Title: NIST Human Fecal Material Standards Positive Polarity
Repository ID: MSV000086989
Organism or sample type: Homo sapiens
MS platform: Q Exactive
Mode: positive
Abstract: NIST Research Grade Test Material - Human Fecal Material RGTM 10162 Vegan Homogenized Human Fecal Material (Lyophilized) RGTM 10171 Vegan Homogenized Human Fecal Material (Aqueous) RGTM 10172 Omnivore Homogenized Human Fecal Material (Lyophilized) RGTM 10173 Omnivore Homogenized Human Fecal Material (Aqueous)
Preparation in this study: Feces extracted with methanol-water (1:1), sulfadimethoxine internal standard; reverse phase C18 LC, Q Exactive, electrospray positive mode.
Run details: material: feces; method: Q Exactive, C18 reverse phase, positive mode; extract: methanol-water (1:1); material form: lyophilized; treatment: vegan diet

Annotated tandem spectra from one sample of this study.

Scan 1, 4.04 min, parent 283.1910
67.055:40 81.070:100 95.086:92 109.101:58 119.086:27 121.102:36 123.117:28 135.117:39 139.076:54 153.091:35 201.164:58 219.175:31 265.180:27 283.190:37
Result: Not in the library, but it fragments like Nephrosteranic acid (CCCCCCCCCCCC1OC(=O)C(C)C1C(=O)O) offset by -16.0313 = -CH4. Ion C16H27O4+, neutral C16H26O4. The scaffold is a hypothesis.

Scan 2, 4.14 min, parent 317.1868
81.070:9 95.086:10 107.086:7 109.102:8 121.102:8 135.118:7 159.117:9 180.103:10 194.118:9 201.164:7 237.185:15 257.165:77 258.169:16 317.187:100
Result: Fragment formulas: 257.165 C16H21N2O+, 180.103 C10H14NO2+, 95.086 C7H11+. Ion C18H25N2O3+, likely [M+H]+ of C18H24N2O3; structure open. Estimated probability 0.95.

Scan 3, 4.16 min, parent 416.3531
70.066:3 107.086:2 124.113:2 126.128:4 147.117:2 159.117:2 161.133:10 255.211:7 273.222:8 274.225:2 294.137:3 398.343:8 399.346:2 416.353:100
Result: Peaks explained: 398.343 C27H44NO+, 273.222 C19H29O+, 161.133 C12H17+. Tentative: Tomatidine (C27H45NO2, [M+H]+), CC1CCC2(NC1)OC1CC3C4CCC5CC(O)CCC5(C)C4CCC3(C)C1C2C, or a close isomer.

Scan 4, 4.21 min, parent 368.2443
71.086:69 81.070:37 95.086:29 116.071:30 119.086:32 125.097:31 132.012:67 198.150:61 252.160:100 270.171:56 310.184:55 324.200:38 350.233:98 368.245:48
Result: Main product ions: 350.233 C20H32NO4+, 270.171 C14H24NO4+, 252.160 C14H22NO3+, 198.150 C11H20NO2+, 81.070 C6H9+, 71.086 C5H11+. The ion is C20H34NO5+. Estimated probability 0.93.

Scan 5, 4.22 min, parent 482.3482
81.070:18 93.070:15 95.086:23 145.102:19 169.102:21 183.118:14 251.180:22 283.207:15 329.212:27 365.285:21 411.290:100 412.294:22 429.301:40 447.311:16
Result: Ion C27H48NO6+, likely [M+NH4]+ of C27H44O6; structure open. Estimated probability 0.91.
Chance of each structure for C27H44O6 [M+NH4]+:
Ecdysone, CC(C(O)CCC(C)(C)O)C1CCC2(O)C3=CC(=O)C4CC(O)C(O)CC4(C)C3CCC12C (0.15)
Ponasterone A, CC(C)CCC(O)C(C)(O)C1CCC2(O)C3=CC(=O)C4CC(O)C(O)CC4(C)C3CCC12C (0.08)
CC(=CCCC(C)C1CCC2C3C(O)CC4CC(O)CC(O)C4(C)C3CC(O)C12C)C(=O)O (0.03)
not listed (0.74)

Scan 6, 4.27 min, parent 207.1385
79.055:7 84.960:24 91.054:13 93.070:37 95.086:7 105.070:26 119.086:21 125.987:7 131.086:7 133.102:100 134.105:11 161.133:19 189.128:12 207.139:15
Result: The ion is C13H19O2+. Estimated probability 1.00.

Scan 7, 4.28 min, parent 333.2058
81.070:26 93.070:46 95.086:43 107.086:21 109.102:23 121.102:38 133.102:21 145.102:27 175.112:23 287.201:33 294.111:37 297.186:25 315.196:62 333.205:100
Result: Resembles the [M+H-2H2O]+ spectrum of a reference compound (CC1CCC2(CO)C(C(=O)O)=CCCC2C1(C)CCC(CO)CCO, m/z 319.2268); the precursor differs by +O -H2. Ion formula C20H29O4+. The link is tentative.

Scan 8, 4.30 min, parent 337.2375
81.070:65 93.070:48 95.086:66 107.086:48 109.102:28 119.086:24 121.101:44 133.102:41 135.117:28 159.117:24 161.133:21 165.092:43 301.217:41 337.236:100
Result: Not annotated.
